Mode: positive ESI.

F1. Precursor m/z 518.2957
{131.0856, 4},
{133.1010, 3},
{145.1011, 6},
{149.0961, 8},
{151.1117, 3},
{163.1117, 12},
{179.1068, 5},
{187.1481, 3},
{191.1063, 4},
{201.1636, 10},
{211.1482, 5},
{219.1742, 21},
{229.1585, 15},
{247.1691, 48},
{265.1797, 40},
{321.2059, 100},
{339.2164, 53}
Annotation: Likely formula C25H40O10 ([M+NH4]+, ion C25H44NO10+). (p = 1.00). Observed at 7.2 min.
Peak formulas, by exact mass: m/z 339.2164 C19H31O5+; m/z 321.2059 C19H29O4+; m/z 265.1797 C16H25O3+; m/z 247.1691 C16H23O2+; m/z 229.1585 C16H21O+; m/z 219.1742 C15H23O+; m/z 211.1482 C16H19+; m/z 201.1636 C15H21+; m/z 179.1068 C11H15O2+; m/z 163.1117 C11H15O+; m/z 149.0961 C10H13O+; m/z 145.1011 C11H13+; m/z 131.0856 C10H11+

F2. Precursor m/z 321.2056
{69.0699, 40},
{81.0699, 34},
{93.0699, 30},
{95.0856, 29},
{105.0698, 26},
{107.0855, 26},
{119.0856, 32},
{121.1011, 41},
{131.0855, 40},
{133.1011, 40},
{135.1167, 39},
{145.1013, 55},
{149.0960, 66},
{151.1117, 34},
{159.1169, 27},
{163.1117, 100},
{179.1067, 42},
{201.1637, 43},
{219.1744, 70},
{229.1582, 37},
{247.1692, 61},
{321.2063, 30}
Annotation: The ion is C19H29O4+. Possibly formed in the source. (p = 0.99). Observed at 7.2 min.
Peak formulas, by exact mass: m/z 321.2063 precursor; m/z 247.1692 C16H23O2+; m/z 229.1582 C16H21O+; m/z 219.1744 C15H23O+; m/z 201.1637 C15H21+; m/z 179.1067 C11H15O2+; m/z 163.1117 C11H15O+; m/z 159.1169 C12H15+; m/z 151.1117 C10H15O+; m/z 149.0960 C10H13O+; m/z 145.1013 C11H13+; m/z 135.1167 C10H15+; m/z 133.1011 C10H13+; m/z 131.0855 C10H11+; m/z 121.1011 C9H13+; m/z 119.0856 C9H11+; m/z 107.0855 C8H11+; m/z 105.0698 C8H9+; m/z 95.0856 C7H11+; m/z 93.0699 C7H9+; m/z 81.0699 C6H9+; m/z 69.0699 C5H9+

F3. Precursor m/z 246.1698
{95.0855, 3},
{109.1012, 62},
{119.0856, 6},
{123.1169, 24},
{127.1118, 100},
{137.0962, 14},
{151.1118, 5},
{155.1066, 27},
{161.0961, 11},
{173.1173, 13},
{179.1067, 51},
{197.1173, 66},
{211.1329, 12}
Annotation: The ion is C12H24NO4+. Likely class: Keto acids and derivatives. (p = 1.00). Observed at 7.2 min.
Peak formulas, by exact mass: m/z 211.1329 C12H19O3+; m/z 197.1173 C11H17O3+; m/z 179.1067 C11H15O2+; m/z 173.1173 C9H17O3+; m/z 161.0961 C11H13O+; m/z 155.1066 C9H15O2+; m/z 151.1118 C10H15O+; m/z 137.0962 C9H13O+; m/z 127.1118 C8H15O+; m/z 123.1169 C9H15+; m/z 119.0856 C9H11+; m/z 109.1012 C8H13+

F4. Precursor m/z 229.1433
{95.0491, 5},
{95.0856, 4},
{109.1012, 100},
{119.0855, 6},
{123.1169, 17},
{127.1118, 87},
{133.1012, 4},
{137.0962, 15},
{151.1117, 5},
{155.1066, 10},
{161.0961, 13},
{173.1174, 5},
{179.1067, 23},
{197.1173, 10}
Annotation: Likely formula C12H20O4 ([M+H]+, ion C12H21O4+). (p = 0.99). Observed at 7.2 min.
Peak formulas, by exact mass: m/z 197.1173 C11H17O3+; m/z 179.1067 C11H15O2+; m/z 173.1174 C9H17O3+; m/z 161.0961 C11H13O+; m/z 155.1066 C9H15O2+; m/z 151.1117 C10H15O+; m/z 137.0962 C9H13O+; m/z 133.1012 C10H13+; m/z 127.1118 C8H15O+; m/z 123.1169 C9H15+; m/z 119.0855 C9H11+; m/z 109.1012 C8H13+; m/z 95.0491 C6H7O+

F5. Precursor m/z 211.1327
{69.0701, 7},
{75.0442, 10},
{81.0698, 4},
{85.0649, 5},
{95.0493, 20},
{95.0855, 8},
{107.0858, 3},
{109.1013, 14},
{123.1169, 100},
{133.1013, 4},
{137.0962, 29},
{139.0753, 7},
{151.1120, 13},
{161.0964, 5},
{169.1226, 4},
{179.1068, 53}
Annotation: The ion is C12H19O3+. (p = 1.00). Observed at 7.2 min.
Peak formulas, by exact mass: m/z 179.1068 C11H15O2+; m/z 161.0964 C11H13O+; m/z 151.1120 C10H15O+; m/z 139.0753 C8H11O2+; m/z 137.0962 C9H13O+; m/z 123.1169 C9H15+; m/z 109.1013 C8H13+; m/z 95.0855 C7H11+; m/z 95.0493 C6H7O+; m/z 85.0649 C5H9O+; m/z 75.0442 C3H7O2+; m/z 69.0701 C5H9+

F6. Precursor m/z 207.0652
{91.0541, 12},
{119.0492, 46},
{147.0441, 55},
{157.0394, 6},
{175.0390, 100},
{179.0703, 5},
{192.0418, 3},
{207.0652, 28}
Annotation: The ion is C11H11O4+. Possibly formed in the source. (p = 1.00). Observed at 7.3 min.
Peak formulas, by exact mass: m/z 207.0652 precursor; m/z 179.0703 C10H11O3+; m/z 175.0390 C10H7O3+; m/z 147.0441 C9H7O2+; m/z 119.0492 C8H7O+; m/z 91.0541 C7H7+

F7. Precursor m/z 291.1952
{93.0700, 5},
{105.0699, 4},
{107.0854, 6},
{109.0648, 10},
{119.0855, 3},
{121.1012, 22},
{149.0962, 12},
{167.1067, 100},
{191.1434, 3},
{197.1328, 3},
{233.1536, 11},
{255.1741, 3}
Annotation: The ion is C18H27O3+. (p = 1.00). Observed at 7.3 min.
Peak formulas, by exact mass: m/z 233.1536 C15H21O2+; m/z 167.1067 C10H15O2+; m/z 149.0962 C10H13O+; m/z 121.1012 C9H13+; m/z 109.0648 C7H9O+; m/z 107.0854 C8H11+; m/z 93.0700 C7H9+

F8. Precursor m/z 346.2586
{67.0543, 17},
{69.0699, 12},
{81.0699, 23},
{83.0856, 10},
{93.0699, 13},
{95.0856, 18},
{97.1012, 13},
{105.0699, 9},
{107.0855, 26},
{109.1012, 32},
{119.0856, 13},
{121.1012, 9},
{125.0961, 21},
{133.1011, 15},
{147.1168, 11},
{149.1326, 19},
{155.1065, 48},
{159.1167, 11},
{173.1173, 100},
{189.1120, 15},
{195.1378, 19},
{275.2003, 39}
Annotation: Likely formula C18H32O5 ([M+NH4]+, ion C18H36NO5+). Likely class: Fatty Acyls. (p = 0.99). Observed at 7.3 min.
Peak formulas, by exact mass: m/z 275.2003 C18H27O2+; m/z 189.1120 C9H17O4+; m/z 173.1173 C9H17O3+; m/z 159.1167 C12H15+; m/z 155.1065 C9H15O2+; m/z 149.1326 C11H17+; m/z 147.1168 C11H15+; m/z 133.1011 C10H13+; m/z 125.0961 C8H13O+; m/z 121.1012 C9H13+; m/z 119.0856 C9H11+; m/z 109.1012 C8H13+; m/z 107.0855 C8H11+; m/z 105.0699 C8H9+; m/z 97.1012 C7H13+; m/z 95.0856 C7H11+; m/z 93.0699 C7H9+; m/z 83.0856 C6H11+; m/z 81.0699 C6H9+; m/z 69.0699 C5H9+; m/z 67.0543 C5H7+

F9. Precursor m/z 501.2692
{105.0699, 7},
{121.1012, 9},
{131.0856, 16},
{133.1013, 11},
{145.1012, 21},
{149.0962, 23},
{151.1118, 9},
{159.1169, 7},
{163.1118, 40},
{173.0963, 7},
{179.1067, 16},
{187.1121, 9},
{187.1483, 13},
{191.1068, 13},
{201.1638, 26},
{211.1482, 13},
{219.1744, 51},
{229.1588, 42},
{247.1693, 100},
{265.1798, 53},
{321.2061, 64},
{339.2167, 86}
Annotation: Likely formula C25H40O10 ([M+H]+, ion C25H41O10+). (p = 0.96). Observed at 7.3 min.
Peak formulas, by exact mass: m/z 339.2167 C19H31O5+; m/z 321.2061 C19H29O4+; m/z 265.1798 C16H25O3+; m/z 247.1693 C16H23O2+; m/z 229.1588 C16H21O+; m/z 219.1744 C15H23O+; m/z 211.1482 C16H19+; m/z 201.1638 C15H21+; m/z 191.1068 C12H15O2+; m/z 187.1483 C14H19+; m/z 187.1121 C13H15O+; m/z 179.1067 C11H15O2+; m/z 173.0963 C12H13O+; m/z 163.1118 C11H15O+; m/z 159.1169 C12H15+; m/z 151.1118 C10H15O+; m/z 149.0962 C10H13O+; m/z 145.1012 C11H13+; m/z 133.1013 C10H13+; m/z 131.0856 C10H11+; m/z 121.1012 C9H13+; m/z 105.0699 C8H9+

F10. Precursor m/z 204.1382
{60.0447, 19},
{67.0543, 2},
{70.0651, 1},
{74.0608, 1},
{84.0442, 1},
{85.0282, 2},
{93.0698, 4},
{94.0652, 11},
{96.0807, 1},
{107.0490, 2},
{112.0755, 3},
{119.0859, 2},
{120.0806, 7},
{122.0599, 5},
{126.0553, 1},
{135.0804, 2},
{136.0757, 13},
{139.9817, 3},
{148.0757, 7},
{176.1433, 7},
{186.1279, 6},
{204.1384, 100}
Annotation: The ion is C13H18NO+. (p = 0.99). Observed at 7.4 min.
Peak formulas, by exact mass: m/z 204.1384 precursor; m/z 186.1279 C13H16N+; m/z 176.1433 C12H18N+; m/z 148.0757 C9H10NO+; m/z 136.0757 C8H10NO+; m/z 135.0804 C9H11O+; m/z 122.0599 C7H8NO+; m/z 120.0806 C8H10N+; m/z 119.0859 C9H11+; m/z 112.0755 C6H10NO+; m/z 107.0490 C7H7O+; m/z 96.0807 C6H10N+; m/z 94.0652 C6H8N+; m/z 93.0698 C7H9+; m/z 84.0442 C4H6NO+; m/z 74.0608 C3H8NO+; m/z 70.0651 C4H8N+; m/z 67.0543 C5H7+; m/z 60.0447 C2H6NO+

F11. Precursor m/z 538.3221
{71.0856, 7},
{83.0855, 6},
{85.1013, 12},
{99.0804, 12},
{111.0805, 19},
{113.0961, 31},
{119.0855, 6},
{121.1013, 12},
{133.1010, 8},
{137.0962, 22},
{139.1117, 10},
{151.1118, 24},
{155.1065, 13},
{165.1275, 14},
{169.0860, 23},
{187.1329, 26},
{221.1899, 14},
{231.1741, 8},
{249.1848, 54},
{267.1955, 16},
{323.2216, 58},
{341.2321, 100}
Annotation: Likely formula C25H44O11 ([M+NH4]+, ion C25H48NO11+). (p = 0.92). Observed at 7.4 min.
Peak formulas, by exact mass: m/z 341.2321 C19H33O5+; m/z 267.1955 C16H27O3+; m/z 249.1848 C16H25O2+; m/z 231.1741 C16H23O+; m/z 221.1899 C15H25O+; m/z 187.1329 C10H19O3+; m/z 169.0860 C9H13O3+; m/z 165.1275 C11H17O+; m/z 155.1065 C9H15O2+; m/z 151.1118 C10H15O+; m/z 139.1117 C9H15O+; m/z 137.0962 C9H13O+; m/z 133.1010 C10H13+; m/z 121.1013 C9H13+; m/z 119.0855 C9H11+; m/z 113.0961 C7H13O+; m/z 111.0805 C7H11O+; m/z 99.0804 C6H11O+; m/z 85.1013 C6H13+; m/z 83.0855 C6H11+; m/z 71.0856 C5H11+

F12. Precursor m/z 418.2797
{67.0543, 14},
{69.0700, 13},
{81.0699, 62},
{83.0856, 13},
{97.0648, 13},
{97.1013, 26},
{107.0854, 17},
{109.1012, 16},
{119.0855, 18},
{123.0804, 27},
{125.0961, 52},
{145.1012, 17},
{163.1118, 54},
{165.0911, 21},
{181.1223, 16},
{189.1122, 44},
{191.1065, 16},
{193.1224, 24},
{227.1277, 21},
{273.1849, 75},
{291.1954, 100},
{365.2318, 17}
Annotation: Likely formula C21H36O7 ([M+NH4]+, ion C21H40NO7+). (p = 0.98). Observed at 7.4 min.
Peak formulas, by exact mass: m/z 365.2318 C21H33O5+; m/z 291.1954 C18H27O3+; m/z 273.1849 C18H25O2+; m/z 227.1277 C12H19O4+; m/z 193.1224 C12H17O2+; m/z 191.1065 C12H15O2+; m/z 189.1122 C9H17O4+; m/z 181.1223 C11H17O2+; m/z 165.0911 C10H13O2+; m/z 163.1118 C11H15O+; m/z 145.1012 C11H13+; m/z 125.0961 C8H13O+; m/z 123.0804 C8H11O+; m/z 119.0855 C9H11+; m/z 109.1012 C8H13+; m/z 107.0854 C8H11+; m/z 97.1013 C7H13+; m/z 97.0648 C6H9O+; m/z 83.0856 C6H11+; m/z 81.0699 C6H9+; m/z 69.0700 C5H9+; m/z 67.0543 C5H7+

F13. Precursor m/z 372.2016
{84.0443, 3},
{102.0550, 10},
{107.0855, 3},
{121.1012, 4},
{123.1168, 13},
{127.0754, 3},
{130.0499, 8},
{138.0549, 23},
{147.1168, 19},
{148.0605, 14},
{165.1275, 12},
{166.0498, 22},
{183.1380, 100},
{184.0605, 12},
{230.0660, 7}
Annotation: The ion is C18H30NO7+. (p = 0.95). Observed at 7.5 min.
Peak formulas, by exact mass: m/z 230.0660 C9H12NO6+; m/z 184.0605 C8H10NO4+; m/z 183.1380 C11H19O2+; m/z 166.0498 C8H8NO3+; m/z 165.1275 C11H17O+; m/z 148.0605 C5H10NO4+; m/z 147.1168 C11H15+; m/z 138.0549 C7H8NO2+; m/z 130.0499 C5H8NO3+; m/z 123.1168 C9H15+; m/z 121.1012 C9H13+; m/z 102.0550 C4H8NO2+

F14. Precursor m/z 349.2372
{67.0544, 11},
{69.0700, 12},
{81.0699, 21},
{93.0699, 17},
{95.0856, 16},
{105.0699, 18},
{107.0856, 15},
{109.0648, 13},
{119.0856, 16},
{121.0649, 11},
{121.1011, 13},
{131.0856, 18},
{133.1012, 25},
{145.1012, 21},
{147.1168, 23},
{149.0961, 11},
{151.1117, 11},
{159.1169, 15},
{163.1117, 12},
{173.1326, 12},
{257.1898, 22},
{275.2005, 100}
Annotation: The ion is C21H33O4+. (p = 1.00). Observed at 7.5 min.
Peak formulas, by exact mass: m/z 275.2005 C18H27O2+; m/z 257.1898 C18H25O+; m/z 173.1326 C13H17+; m/z 163.1117 C11H15O+; m/z 159.1169 C12H15+; m/z 151.1117 C10H15O+; m/z 149.0961 C10H13O+; m/z 147.1168 C11H15+; m/z 145.1012 C11H13+; m/z 133.1012 C10H13+; m/z 131.0856 C10H11+; m/z 121.1011 C9H13+; m/z 121.0649 C8H9O+; m/z 119.0856 C9H11+; m/z 109.0648 C7H9O+; m/z 107.0856 C8H11+; m/z 105.0699 C8H9+; m/z 95.0856 C7H11+; m/z 93.0699 C7H9+; m/z 81.0699 C6H9+; m/z 69.0700 C5H9+; m/z 67.0544 C5H7+

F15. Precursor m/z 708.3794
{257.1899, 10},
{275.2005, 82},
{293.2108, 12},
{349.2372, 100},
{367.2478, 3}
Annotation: Likely formula C33H54O15 ([M+NH4]+, ion C33H58NO15+). (p = 0.99). Observed at 7.5 min.
Candidates for C33H54O15 [M+NH4]+, with the chance of each: 0.11 CCC=CCC1C(=O)C=CC1CCCCCCCC(=O)OC(CO)COC1OC(COC2OC(CO)C(O)C(O)C2O)C(O)C(O)C1O; 0.04 CCC=CCC1C(=O)C=CC1CCCCCCCC(=O)OCC(O)COC1OC(COC2OC(CO)C(O)C(O)C2O)C(O)C(O)C1O (in silico); 0.85 something else
Peak formulas, by exact mass: m/z 349.2372 C21H33O4+; m/z 293.2108 C18H29O3+; m/z 275.2005 C18H27O2+; m/z 257.1899 C18H25O+

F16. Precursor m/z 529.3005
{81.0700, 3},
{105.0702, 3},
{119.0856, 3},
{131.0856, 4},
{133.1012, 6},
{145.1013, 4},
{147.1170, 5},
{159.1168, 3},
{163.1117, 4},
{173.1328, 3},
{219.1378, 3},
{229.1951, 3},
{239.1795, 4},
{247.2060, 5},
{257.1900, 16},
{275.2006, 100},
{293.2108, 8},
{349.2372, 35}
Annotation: Likely formula C27H44O10 ([M+H]+, ion C27H45O10+). (p = 0.97). Observed at 7.5 min.
Peak formulas, by exact mass: m/z 349.2372 C21H33O4+; m/z 293.2108 C18H29O3+; m/z 275.2006 C18H27O2+; m/z 257.1900 C18H25O+; m/z 247.2060 C17H27O+; m/z 239.1795 C18H23+; m/z 147.1170 C11H15+; m/z 145.1013 C11H13+; m/z 133.1012 C10H13+

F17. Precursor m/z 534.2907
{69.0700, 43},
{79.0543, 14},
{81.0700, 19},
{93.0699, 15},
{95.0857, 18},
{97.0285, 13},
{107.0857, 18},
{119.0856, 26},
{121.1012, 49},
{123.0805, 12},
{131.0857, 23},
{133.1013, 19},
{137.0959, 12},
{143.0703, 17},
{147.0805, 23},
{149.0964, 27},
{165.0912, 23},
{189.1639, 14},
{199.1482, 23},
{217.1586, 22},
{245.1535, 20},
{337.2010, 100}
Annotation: Likely formula C25H40O11 ([M+NH4]+, ion C25H44NO11+). (p = 0.98). Observed at 7.5 min.
Peak formulas, by exact mass: m/z 337.2010 C19H29O5+; m/z 245.1535 C16H21O2+; m/z 217.1586 C15H21O+; m/z 199.1482 C15H19+; m/z 189.1639 C14H21+; m/z 165.0912 C10H13O2+; m/z 149.0964 C10H13O+; m/z 147.0805 C10H11O+; m/z 143.0703 C7H11O3+; m/z 137.0959 C9H13O+; m/z 133.1013 C10H13+; m/z 131.0857 C10H11+; m/z 123.0805 C8H11O+; m/z 121.1012 C9H13+; m/z 119.0856 C9H11+; m/z 107.0857 C8H11+; m/z 97.0285 C5H5O2+; m/z 95.0857 C7H11+; m/z 93.0699 C7H9+; m/z 81.0700 C6H9+; m/z 79.0543 C6H7+; m/z 69.0700 C5H9+

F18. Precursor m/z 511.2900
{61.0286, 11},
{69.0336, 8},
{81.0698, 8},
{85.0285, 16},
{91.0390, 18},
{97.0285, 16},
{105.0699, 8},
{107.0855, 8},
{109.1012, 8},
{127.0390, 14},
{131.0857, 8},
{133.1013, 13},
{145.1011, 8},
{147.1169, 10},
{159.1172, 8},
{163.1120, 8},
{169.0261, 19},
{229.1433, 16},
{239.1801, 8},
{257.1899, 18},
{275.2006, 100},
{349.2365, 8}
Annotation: The ion is C27H43O9+. (p = 0.96). Observed at 7.5 min.
Candidates for C27H44O10 [M+H-H2O]+, with the chance of each: 0.14 CCC=CCC1C(=O)C=CC1CCCCCCCC(=O)OCC(O)COC1OC(CO)C(O)C(O)C1O; 0.86 something else
Peak formulas, by exact mass: m/z 349.2365 C21H33O4+; m/z 275.2006 C18H27O2+; m/z 257.1899 C18H25O+; m/z 239.1801 C18H23+; m/z 229.1433 C12H21O4+; m/z 163.1120 C11H15O+; m/z 159.1172 C12H15+; m/z 147.1169 C11H15+; m/z 145.1011 C11H13+; m/z 133.1013 C10H13+; m/z 131.0857 C10H11+; m/z 127.0390 C6H7O3+; m/z 109.1012 C8H13+; m/z 107.0855 C8H11+; m/z 105.0699 C8H9+; m/z 97.0285 C5H5O2+; m/z 91.0390 C3H7O3+; m/z 85.0285 C4H5O2+; m/z 81.0698 C6H9+; m/z 69.0336 C4H5O+; m/z 61.0286 C2H5O2+

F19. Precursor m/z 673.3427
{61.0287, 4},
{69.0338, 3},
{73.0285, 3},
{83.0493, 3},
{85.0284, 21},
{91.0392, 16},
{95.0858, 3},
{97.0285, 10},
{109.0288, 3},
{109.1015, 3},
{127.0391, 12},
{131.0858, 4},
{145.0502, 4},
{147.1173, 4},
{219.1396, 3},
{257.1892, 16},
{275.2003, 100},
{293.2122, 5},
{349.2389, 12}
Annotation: The ion is C33H53O14+. (p = 0.99). Observed at 7.6 min.
Peak formulas, by exact mass: m/z 293.2122 C18H29O3+; m/z 275.2003 C18H27O2+; m/z 257.1892 C18H25O+; m/z 147.1173 C11H15+; m/z 127.0391 C6H7O3+; m/z 97.0285 C5H5O2+; m/z 91.0392 C3H7O3+; m/z 85.0284 C4H5O2+

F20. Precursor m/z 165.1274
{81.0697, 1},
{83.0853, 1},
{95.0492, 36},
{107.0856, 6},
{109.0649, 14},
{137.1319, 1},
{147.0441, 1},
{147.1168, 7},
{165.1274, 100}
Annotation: The ion is C11H17O+. (p = 1.00). Observed at 7.6 min.
Peak formulas, by exact mass: m/z 165.1274 precursor; m/z 147.1168 C11H15+; m/z 109.0649 C7H9O+; m/z 107.0856 C8H11+; m/z 95.0492 C6H7O+; m/z 83.0853 C6H11+

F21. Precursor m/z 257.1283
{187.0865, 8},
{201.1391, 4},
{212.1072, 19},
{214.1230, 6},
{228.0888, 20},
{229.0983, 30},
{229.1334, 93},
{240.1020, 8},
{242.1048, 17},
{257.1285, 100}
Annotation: The ion is C15H17N2O2+. (p = 1.00). Observed at 7.6 min.
Peak formulas, by exact mass: m/z 257.1285 precursor; m/z 242.1048 C14H14N2O2+•; m/z 240.1020 C15H14NO2+; m/z 229.1334 C14H17N2O+; m/z 229.0983 C13H13N2O2+; m/z 228.0888 C13H12N2O2+•; m/z 214.1230 C14H16NO+; m/z 212.1072 C14H14NO+; m/z 201.1391 C13H17N2+; m/z 187.0865 C11H11N2O+

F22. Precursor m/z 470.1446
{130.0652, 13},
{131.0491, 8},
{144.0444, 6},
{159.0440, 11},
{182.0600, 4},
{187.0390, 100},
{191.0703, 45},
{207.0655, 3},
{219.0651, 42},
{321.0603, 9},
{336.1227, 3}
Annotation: Tentative composition C24H24NO9+. This ion alone may not settle the call. (p = 0.72). Observed at 7.6 min.
Peak formulas, by exact mass: m/z 321.0603 C15H13O8+; m/z 219.0651 C12H11O4+; m/z 191.0703 C11H11O3+; m/z 187.0390 C11H7O3+; m/z 159.0440 C10H7O2+; m/z 144.0444 C9H6NO+; m/z 131.0491 C9H7O+; m/z 130.0652 C9H8N+

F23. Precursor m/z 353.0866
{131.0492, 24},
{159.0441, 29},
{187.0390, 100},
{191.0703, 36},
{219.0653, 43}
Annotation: Likely formula C16H16O9 ([M+H]+, ion C16H17O9+). Likely class: Cinnamic acids and derivatives. (p = 0.83). Observed at 7.6 min.
Peak formulas, by exact mass: m/z 219.0653 C12H11O4+; m/z 191.0703 C11H11O3+; m/z 187.0390 C11H7O3+; m/z 159.0441 C10H7O2+; m/z 131.0492 C9H7O+

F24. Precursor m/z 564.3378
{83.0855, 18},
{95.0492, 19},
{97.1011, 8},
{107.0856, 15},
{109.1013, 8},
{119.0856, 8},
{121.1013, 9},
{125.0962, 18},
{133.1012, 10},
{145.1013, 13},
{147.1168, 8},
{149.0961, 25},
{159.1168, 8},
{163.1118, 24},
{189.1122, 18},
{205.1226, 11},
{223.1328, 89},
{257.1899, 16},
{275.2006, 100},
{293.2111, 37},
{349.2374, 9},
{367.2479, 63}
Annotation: Likely formula C27H46O11 ([M+NH4]+, ion C27H50NO11+). (p = 0.99). Observed at 7.6 min.
Peak formulas, by exact mass: m/z 367.2479 C21H35O5+; m/z 293.2111 C18H29O3+; m/z 275.2006 C18H27O2+; m/z 257.1899 C18H25O+; m/z 223.1328 C13H19O3+; m/z 205.1226 C13H17O2+; m/z 189.1122 C9H17O4+; m/z 163.1118 C11H15O+; m/z 159.1168 C12H15+; m/z 149.0961 C10H13O+; m/z 147.1168 C11H15+; m/z 145.1013 C11H13+; m/z 133.1012 C10H13+; m/z 125.0962 C8H13O+; m/z 121.1013 C9H13+; m/z 119.0856 C9H11+; m/z 109.1013 C8H13+; m/z 107.0856 C8H11+; m/z 97.1011 C7H13+; m/z 95.0492 C6H7O+; m/z 83.0855 C6H11+

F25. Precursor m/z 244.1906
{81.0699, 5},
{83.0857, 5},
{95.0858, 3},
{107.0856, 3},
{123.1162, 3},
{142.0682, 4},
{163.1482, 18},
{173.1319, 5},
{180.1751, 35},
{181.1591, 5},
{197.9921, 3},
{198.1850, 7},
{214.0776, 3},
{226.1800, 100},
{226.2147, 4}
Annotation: Likely formula C13H25NO3 ([M+H]+, ion C13H26NO3+). (p = 0.95). Observed at 7.7 min.
Candidates for C13H25NO3 [M+H]+, with the chance of each: 0.21 13-amino-13-oxotridecanoic acid, NC(=O)CCCCCCCCCCCC(=O)O (in silico); 0.79 something else
Peak formulas, by exact mass: m/z 226.1800 C13H24NO2+; m/z 198.1850 C12H24NO+; m/z 181.1591 C12H21O+; m/z 180.1751 C12H22N+; m/z 173.1319 C13H17+; m/z 163.1482 C12H19+; m/z 83.0857 C6H11+; m/z 81.0699 C6H9+

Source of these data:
Organism: Arabidopsis thaliana
MS platform: Q Exactive
This injection: genotype: tt4-2 mutant expressing kava CHS
Data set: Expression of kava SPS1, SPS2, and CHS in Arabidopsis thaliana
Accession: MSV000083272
